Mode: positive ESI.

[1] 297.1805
strong (>30%): 297.1807 [C15H25N2O4+ precursor]
medium (5-30%): 179.1181 [C10H15N2O+] 197.1279 [C10H17N2O2+] 235.1804 [C14H23N2O+ (loss of CH2O3)] 279.1698 [C15H23N2O3+ (loss of H2O)]
weak (<5%): 101.0597 [C5H9O2+] 114.8768 148.1120 [C10H14N+] 153.1385 [C9H17N2+] 156.0767 161.1073 [C10H13N2+] 174.0089 176.1069 [C11H14NO+] 178.0964 192.1014 [C11H14NO2+] 207.1861 [C13H23N2+ (loss of C2H2O4)] 225.1228 [C11H17N2O3+ (loss of C4H8O)] 279.1394
Call: Best ion formula, uncertain: C15H25N2O4+. Observed at 6.9 min.

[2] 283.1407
strong (>30%): 70.0652 [C4H8N+] 112.0870 [C5H10N3+] 265.1295 [C12H17N4O3+ (loss of H2O)] 283.1384 [C12H19N4O4+ precursor]
medium (5-30%): 134.0964 [C9H12N+] 162.0914 [C10H12NO+] 167.0561 [C6H7N4O2+] 176.1181 [C10H14N3+] 204.1141 206.0805 [C11H12NO3+ (loss of CH7N3O)] 221.1390 [C11H17N4O+ (loss of CH2O3)] 248.1030 [C12H14N3O3+ (loss of H2O + NH3)]
weak (<5%): 74.0600 [C3H8NO+] 94.0654 [C6H8N+] 95.0603 [C5H7N2+] 120.0444 165.0660 205.0969 [C11H13N2O2+ (loss of CH6N2O2)]
Call: Likely formula C12H18N4O4 ([M+H]+, ion C12H19N4O4+). Observed at 6.9 min.
Structure candidates for C12H18N4O4 [M+H]+, most likely first: N=C(N)NCCCC(C(=O)O)n1c(C=O)ccc1CO (in silico): 0.13; NC(N)=NCCCC(N=Cc1ccc(CO)o1)C(=O)O: 0.09; other: 0.78

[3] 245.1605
strong (>30%): 245.1608 [C10H21N4O3+ precursor]
medium (5-30%): 115.0867 [C5H11N2O+] 158.0926 [C6H12N3O2+ (piece *C(CCCN=C(N)N)C(=O)O)] 175.1192 [C6H15N4O2+ (piece *NC(CCCN=C(N)N)C(=O)O)] 185.1283 [C9H17N2O2+ (loss of CH4N2O)] 186.1125 [C9H16NO3+ (piece *CCCC(NC(=O)CCC)C(=O)O)] 228.1342 [C10H18N3O3+ (loss of NH3)]
weak (<5%): 60.0559 70.0652 [C4H8N+] 71.0493 [C4H7O+ (piece *C(=O)CCC)] 112.0869 [C5H10N3+] 113.0708 [C5H9N2O+] 114.1025 [C5H12N3+] 116.0708 [C5H10NO2+] 142.1225 [C8H16NO+] 167.1184 [C9H15N2O+ (loss of CH6N2O2)] 183.0295 227.1510 [C10H19N4O2+ (loss of H2O)]
Call: [M+H]+, C10H20N4O3, CCCC(=O)NC(CCCN=C(N)N)C(=O)O, C4:0 N-Acyl Arginine [level 2] Regioisomers cannot be ruled out by MS2. Observed at 6.9 min.

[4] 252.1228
strong (>30%): 252.1229 [C13H18NO4+ precursor]
medium (5-30%): 101.0599 [C5H9O2+] 152.0706 [C8H10NO2+] 234.1240
weak (<5%): 55.0546 [C4H7+] 57.9551 59.0495 [C3H7O+] 70.0651 [C4H8N+] 83.0492 [C5H7O+] 92.0811 102.0560 144.9610 175.0755 [C11H11O2+ (loss of C2H7NO2)] 194.0809 [C10H12NO3+ (loss of C3H6O)] 217.0865 [C13H13O3+ (loss of H2O + NH3)] 235.0955 [C13H15O4+ (loss of NH3)]
Call: Composition C13H18NO4+; not identified further. Observed at 6.9 min.

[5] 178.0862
strong (>30%): 178.0862 [C10H12NO2+ precursor]
weak (<5%): 58.0654 [C3H8N+] 79.0542 [C6H7+ (loss of C4H5NO2)] 88.0215 91.0540 [C7H7+ (loss of C3H5NO2)] 106.0653 [C7H8N+ (loss of C3H4O2)] 119.0490 [C8H7O+ (loss of C2H5NO)] 151.0617
Call: Composition C10H12NO2+; not identified further. Observed at 6.9 min.
Structure candidates, most likely first: N-Acetyldopamine, CC(=O)NCCc1ccc(O)c(O)c1 as [M+H-H2O]+: 0.25; 3-(4-hydroxyphenyl)-N-methylprop-2-enamide, CNC(=O)C=Cc1ccc(O)cc1 as [M+H]+: 0.03; other: 0.72

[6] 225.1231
strong (>30%): 225.1220 [C11H17N2O3+ precursor]
medium (5-30%): 101.0597 [C5H9O2+] 125.0710 [C6H9N2O+] 207.1124 [C11H15N2O2+ (loss of H2O)]
weak (<5%): 55.0546 [C4H7+] 68.9878 83.0490 [C5H7O+] 83.0602 88.0753 [C4H10NO+] 90.0547 [C3H8NO2+] 100.0752 [C5H10NO+] 107.0598 108.0437 [C6H6NO+] 136.0761 [C8H10NO+ (loss of C3H7NO2)] 157.9970 179.1168 183.1125 [C9H15N2O2+ (loss of C2H2O)] 200.9896
Call: Composition C11H17N2O3+; not identified further. Observed at 6.9 min.

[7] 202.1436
strong (>30%): 130.0863 [C6H12NO2+ (loss of C4H8O)] 202.1436 [C10H20NO3+ precursor]
medium (5-30%): 84.0808 [C5H10N+] 100.0757 [C5H10NO+] 101.0598 [C5H9O2+] 102.0914 [C5H12NO+] 112.0757 [C6H10NO+ (loss of C4H10O2)] 156.1383 [C9H18NO+ (loss of CH2O2)] 184.1333 [C10H18NO2+ (loss of H2O)]
weak (<5%): 55.0546 [C4H7+] 62.0403 83.0493 84.0850 85.0648 108.1494 166.1227 [C10H16NO+ (loss of 2 H2O)]
Call: Composition C10H20NO3+; not identified further. Observed at 7.0 min.

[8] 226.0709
strong (>30%): 152.0705 [C8H10NO2+ (loss of C2H2O3)] 180.0655 [C9H10NO3+ (loss of CH2O2)] 198.0760 [C9H12NO4+ (loss of CO)] 226.0710 [C10H12NO5+ precursor]
medium (5-30%): 115.0866 141.9783 208.0601 [C10H10NO4+ (loss of H2O)] 208.0966
weak (<5%): 70.0654 82.0656 91.0539 99.9063 101.0598 [C5H9O2+] 126.0545 130.0494 203.0553 209.0914 211.1739
Call: Composition C10H12NO5+; not identified further. Class: Carboxylic acids and derivatives. Observed at 7.0 min.

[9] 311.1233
strong (>30%): 136.0756 [C8H10NO+ tyrosine immonium] 182.0813 [C9H12NO3+] 247.1078 [C13H15N2O3+ (loss of CH2O2 + H2O)] 293.1131 [C14H17N2O5+ (loss of H2O)]
medium (5-30%): 70.0651 84.0445 [C4H6NO+] 102.0548 [C4H8NO2+ (piece *C(N)CCC(=O)O)] 165.0546 [C9H9O3+ (piece *C(Cc1ccc(O)cc1)C(=O)O)] 275.1037 311.1227 [C14H19N2O6+ precursor]
weak (<5%): 104.9112
Call: Level 2: alpha-Glutamyl-Tyrosine | C14H18N2O6 | [M+H]+ | NC(CCC(=O)O)C(O)=NC(Cc1ccc(O)cc1)C(=O)O No standard was run, so an isomer is possible. Observed at 7.0 min.

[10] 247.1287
strong (>30%): 72.0808 [C4H10N+] 118.0862 [C5H12NO2+]
medium (5-30%): 84.0443 [C4H6NO+] 130.0499 [C5H8NO3+] 184.0965 [C9H14NO3+ (loss of CH5NO2)] 230.1019 [C10H16NO5+ (loss of NH3)] 247.1302 [C10H19N2O5+ precursor]
weak (<5%): 136.0759 229.1171
Call: Composition C10H19N2O5+; not identified further. Class: Carboxylic acids and derivatives. Observed at 7.0 min.

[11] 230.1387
strong (>30%): 100.0758 [C5H10NO+] 101.0596 [C5H9O2+] 113.0595 [C6H9O2+] 118.0862 [C5H12NO2+] 230.1385 [C11H20NO4+ precursor]
medium (5-30%): 56.0259 71.0491 [C4H7O+] 86.0601 [C4H8NO+] 98.0606 [C5H8NO+] 126.0919 [C7H12NO+] 166.0862 [C9H12NO2+ (loss of C2H8O2)] 172.0970 [C8H14NO3+ (loss of C3H6O)] 184.0970 [C9H14NO3+ (loss of C2H6O)] 184.1329 [C10H18NO2+ (loss of CH2O2)] 194.0816 212.0914 212.1277 [C11H18NO3+ (loss of H2O)] 213.1598
Call: Likely formula C11H19NO4 ([M+H]+, ion C11H20NO4+). Observed at 7.0 min.
Structure candidates for C11H19NO4 [M+H]+, most likely first: 3-methyl-2-(5-oxohexanoylamino)butanoic acid, CC(=O)CCCC(=O)NC(C(=O)O)C(C)C: 0.14; CCCC(=O)CC(=O)NC(C(=O)O)C(C)C (in silico): 0.05; other: 0.81

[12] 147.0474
strong (>30%): 119.0525 [C5H11OS+ (loss of CO)]
medium (5-30%): 55.0545 [C4H7+ (loss of C2H4O2S)] 65.0057 [CH5OS+ (loss of C5H6O)] 147.0473 [C6H11O2S+ precursor]
weak (<5%): 91.0211 124.0149 128.9507
Call: Composition C6H11O2S+; not identified further. Observed at 7.0 min.

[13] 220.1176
strong (>30%): 156.1018 [C8H14NO2+ (loss of CH2O2 + H2O)] 174.1126 [C8H16NO3+ (loss of CH2O2)] 202.1073 [C9H16NO4+ (loss of H2O)]
medium (5-30%): 62.0602 [C2H8NO+] 84.0809 [C5H10N+] 85.0648 [C5H9O+] 100.0759 [C5H10NO+] 101.0596 [C5H9O2+] 112.0757 [C6H10NO+] 128.1071 [C7H14NO+ (loss of C2H4O4)] 146.1178 [C7H16NO2+ (loss of C2H2O3)] 184.0968 [C9H14NO3+ (loss of 2 H2O)] 192.1232 [C8H18NO4+ (loss of CO)] 196.9386 220.1175 [C9H18NO5+ precursor]
weak (<5%): 102.0911 [C5H12NO+] 130.0868 [C6H12NO2+ (loss of C3H6O3)] 192.0653
Call: Likely formula C9H17NO5 ([M+H]+, ion C9H18NO5+). Class: Carboxylic acids and derivatives. Observed at 7.0 min.

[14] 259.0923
strong (>30%): 206.0447 [C10H8NO4+ (loss of 2 H2O + NH3)] 224.0551 [C10H10NO5+ (loss of H2O + NH3)] 242.0657 [C10H12NO6+ (loss of NH3)]
medium (5-30%): 134.0601 [C8H8NO+] 164.0343 [C8H6NO3+ (loss of C2H9NO3)] 178.0496 [C9H8NO3+ (loss of CH7NO3)] 194.0452 [C9H8NO4+ (loss of CH7NO2)]
weak (<5%): 71.9941 78.0521 110.9334 162.0548 [C9H8NO2+ (loss of CH7NO4)] 217.8054
Call: Composition C10H15N2O6+; not identified further. Observed at 7.0 min.
Structure candidates for C10H11NO6 [M+NH4]+, most likely first: O=C(O)c1cccc(O)c1NC(CO)C(=O)O (in silico): 0.16; other: 0.84

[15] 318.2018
strong (>30%): 72.0808 [C4H10N+] 171.1491 [C9H19N2O+] 199.1441 [C10H19N2O2+]
medium (5-30%): 126.0550 [C6H8NO2+] 201.1236 [C9H17N2O3+] 219.1343 [C9H19N2O4+ (loss of C5H9NO)] 300.1931
weak (<5%): 55.0545 86.0964 [C5H12N+] 120.0653 [C4H10NO3+] 168.0647
Call: Likely formula C14H27N3O5 ([M+H]+, ion C14H28N3O5+). Observed at 7.1 min.

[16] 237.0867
strong (>30%): 192.0654 [C10H10NO3+ (loss of CH3NO)]
medium (5-30%): 69.0699 [C5H9+] 112.0391 [C5H6NO2+] 213.9226 237.0863 [C11H13N2O4+ precursor]
weak (<5%): 53.9921 137.0466 170.0393 194.7919
Call: Likely formula C11H12N2O4 ([M+H]+, ion C11H13N2O4+). Observed at 7.1 min.
Structure candidates for C11H9NO4 [M+NH4]+, most likely first: 4-hydroxy-8-methoxyquinoline-2-carboxylic acid, COc1cccc2c(O)cc(C(=O)O)nc12: 0.13; other: 0.87

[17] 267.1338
strong (>30%): 267.1346 [C13H19N2O4+ precursor]
medium (5-30%): 55.0544 [C4H7+] 87.0442 [C4H7O2+] 101.0599 [C5H9O2+] 120.0808 [C8H10N+] 134.0961 [C9H12N+] 151.0614 181.0970 [C9H13N2O2+ (loss of C4H6O2)] 223.1436 [C12H19N2O2+ (loss of CO2)] 249.1228 [C13H17N2O3+ (loss of H2O)]
weak (<5%): 60.0824 97.0487 163.0861 [C9H11N2O+] 238.9879 245.9963
Call: Best ion formula, uncertain: C13H19N2O4+. Observed at 7.1 min.

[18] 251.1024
strong (>30%): 145.0607 [C5H9N2O3+] 251.1025 [C12H15N2O4+ precursor]
medium (5-30%): 99.0550 [C4H7N2O+] 107.0492 [C7H7O+]
weak (<5%): 136.0758 151.0864 [C8H11N2O+]
Call: Composition C12H15N2O4+; not identified further. Observed at 7.1 min.
Structure candidates for C12H14N2O4 [M+H]+, most likely first: Cyclo-(D-seryl-tyrosyl), O=C1NC(Cc2ccc(O)cc2)C(=O)NC1CO: 0.21; other: 0.79

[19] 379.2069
strong (>30%): 234.1333 [C10H20NO5+] 379.2068 [C16H31N2O8+ precursor]
medium (5-30%): 100.0755 [C5H10NO+] 117.0545 [C5H9O3+] 118.0862 [C5H12NO2+] 216.1230 [C10H18NO4+] 244.1178 [C11H18NO5+]
weak (<5%): 99.0441 [C5H7O2+] 101.0595 [C5H9O2+] 144.1016 [C7H14NO2+] 198.1121 343.1848 361.1965
Call: Likely formula C16H30N2O8 ([M+H]+, ion C16H31N2O8+). Observed at 7.1 min.

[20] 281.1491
strong (>30%): 101.0596 [C5H9O2+] 281.1492 [C14H21N2O4+ precursor]
medium (5-30%): 55.0545 [C4H7+] 163.0863 [C9H11N2O+] 181.0970 [C9H13N2O2+]
weak (<5%): 59.0494 [C3H7O+] 83.0490 [C5H7O+] 120.0806 [C8H10N+] 135.0917 [C8H11N2+] 150.0549 [C8H8NO2+]
Call: Best ion formula, uncertain: C14H21N2O4+. Another ion of the same compound would help confirm this. Observed at 7.1 min.

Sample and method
Source: Homo sapiens
Preparation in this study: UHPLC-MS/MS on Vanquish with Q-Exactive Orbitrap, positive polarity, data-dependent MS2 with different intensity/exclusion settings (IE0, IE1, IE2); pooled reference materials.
This injection: method: LC-MS/MS positive, data-dependent MS2 setting IE0; material: stool; extract: lyophilized; treatment: vegan diet
Study: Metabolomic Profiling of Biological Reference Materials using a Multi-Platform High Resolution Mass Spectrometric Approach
